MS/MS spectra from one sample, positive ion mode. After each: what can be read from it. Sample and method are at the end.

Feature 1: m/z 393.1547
393.154:100[precursor] 375.144:64[C20H23O7+ (H2O lost)] 329.139:56[C19H21O5+ (CH2O2 + H2O lost)] 117.055:55[C5H9O3+] 347.150:47[C19H23O6+ (CH2O2 lost)] 357.133:39 269.117:37[C17H17O3+] 357.171:37 283.133:36[C18H19O3+] 375.182:36 329.176:33 311.128:33 255.138:31[C17H19O2+] 287.128:29[C17H19O4+] 227.108:29[C15H15O2+] 301.144:29[C18H21O4+ (C2H4O4 lost)] 241.123:28[C16H17O2+] 157.101:27[C12H13+] 311.164:27 213.127:26[C15H17O+] 89.060:26[C4H9O2+] 315.124:26[C18H19O5+ (C2H6O3 lost)]
Best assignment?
Ion formula C20H25O8+; adduct and structure open. Elutes at 5.6 min.

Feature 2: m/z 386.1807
351.144:100[C18H23O7+ (H2O + NH3 lost)] 305.139:62[C17H21O5+ (CH7NO3 lost)] 323.148:52 333.134:51[C18H21O6+ (2 H2O + NH3 lost)] 369.155:49[C18H25O8+ (NH3 lost)] 287.128:35[C17H19O4+ (CH9NO4 lost)] 259.134:30[C16H19O3+] 291.123:29[C16H19O5+ (C2H9NO3 lost)] 277.144:25[C16H21O4+] 245.117:24[C15H17O3+] 351.181:22 273.113:21[C16H17O4+] 333.170:21 263.129:18[C15H19O4+] 315.123:18[C18H19O5+ (H9NO3 lost)] 309.134:18[C16H21O6+ (C2H7NO2 lost)] 217.123:18[C14H17O2+] 337.129:17[C17H21O7+ (CH7NO lost)] 231.138:16[C15H19O2+] 287.164:15 203.107:15[C13H15O2+] 231.102:15
What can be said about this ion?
Ion C18H28NO8+, likely [M+NH4]+ of C18H24O8; structure open. Elutes at 5.6 min.

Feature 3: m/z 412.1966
377.160:100[C20H25O7+ (H2O + NH3 lost)] 359.149:64[C20H23O6+ (2 H2O + NH3 lost)] 331.154:63[C19H23O5+ (CH7NO3 lost)] 395.170:61 349.165:43[C19H25O6+ (CH5NO2 lost)] 313.144:40[C19H21O4+ (CH9NO4 lost)] 285.149:31[C18H21O3+] 317.139:27[C18H21O5+ (C2H9NO3 lost)] 271.133:25[C17H19O3+] 377.121:24 303.159:22[C18H23O4+] 299.128:19[C18H19O4+] 341.139:19[C20H21O5+ (H9NO3 lost)] 289.144:18[C17H21O4+] 349.127:18 335.150:17[C18H23O6+ (C2H7NO2 lost)] 151.075:16[C9H11O2+] 412.199:16[precursor] 243.138:16[C16H19O2+] 395.131:15 331.118:15[C18H19O6+ (C2H11NO2 lost)] 267.138:15[C18H19O2+]
What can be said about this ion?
Ion C20H30NO8+, likely [M+NH4]+ of C20H26O8; structure open. Elutes at 5.6 min.

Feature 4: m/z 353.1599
335.149:100[C18H23O6+ (H2O lost)] 317.138:89[C18H21O5+ (2 H2O lost)] 289.143:88[C17H21O4+ (CH2O2 + H2O lost)] 271.133:62[C17H19O3+ (CH6O4 lost)] 243.138:60[C16H19O2+] 229.122:56[C15H17O2+] 353.161:54[precursor] 336.150:53 307.154:50[C17H23O5+ (CH2O2 lost)] 275.128:46[C16H19O4+ (C2H6O3 lost)] 247.133:41[C15H19O3+] 173.096:40[C12H13O+] 261.148:38[C16H21O3+ (C2H4O4 lost)] 215.107:38[C14H15O2+] 257.117:37[C16H17O3+ (C2H8O4 lost)] 157.101:36[C12H13+] 159.117:36[C12H15+] 293.139:35[C16H21O5+ (C2H4O2 lost)] 187.112:35[C13H15O+] 318.140:34 145.101:34 201.127:33[C14H17O+]
What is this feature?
Ion formula C18H25O7+; adduct and structure open. Elutes at 5.6 min.

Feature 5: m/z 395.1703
331.154:100[C19H23O5+ (CH2O2 + H2O lost)] 377.160:95[C20H25O7+ (H2O lost)] 359.149:86[C20H23O6+ (2 H2O lost)] 96.081:85 313.144:76[C19H21O4+ (CH6O4 lost)] 395.173:69[precursor] 285.149:66[C18H21O3+] 271.133:63[C17H19O3+] 378.159:56 229.122:48 317.139:45[C18H21O5+ (C2H6O3 lost)] 349.165:44[C19H25O6+ (CH2O2 lost)] 243.138:42[C16H19O2+] 360.151:41 215.107:40[C14H15O2+] 341.139:40[C20H21O5+ (3 H2O lost)] 151.076:39[C9H11O2+] 257.117:37[C16H17O3+] 211.112:36[C15H15O+] 225.127:36[C16H17O+] 97.085:35 157.101:35[C12H13+]
Which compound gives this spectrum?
Ion C20H27O8+, likely [M+H]+ of C20H26O8; structure open. Elutes at 5.6 min.

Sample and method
Mass spectrometer: Q Exactive
Preparation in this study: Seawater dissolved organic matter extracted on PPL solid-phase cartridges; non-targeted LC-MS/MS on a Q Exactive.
Run type: pooled QC
Dataset: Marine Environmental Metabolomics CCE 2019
